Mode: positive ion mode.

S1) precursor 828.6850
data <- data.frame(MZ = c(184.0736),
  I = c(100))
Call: Level 3: PC O-40:2 | C48H94NO7P | [M+H]+.
Peak assignments: 184.0736: C5H15NO4P+

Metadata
Source: Homo sapiens
Acquired on: Thermo Q Exactive Orbitrap
Material: LNCaP AI cells
Strain: LNCaP AI
Method: positive polarity, reversed-phase C18
Extract: butanol-methanol (1:1)
Run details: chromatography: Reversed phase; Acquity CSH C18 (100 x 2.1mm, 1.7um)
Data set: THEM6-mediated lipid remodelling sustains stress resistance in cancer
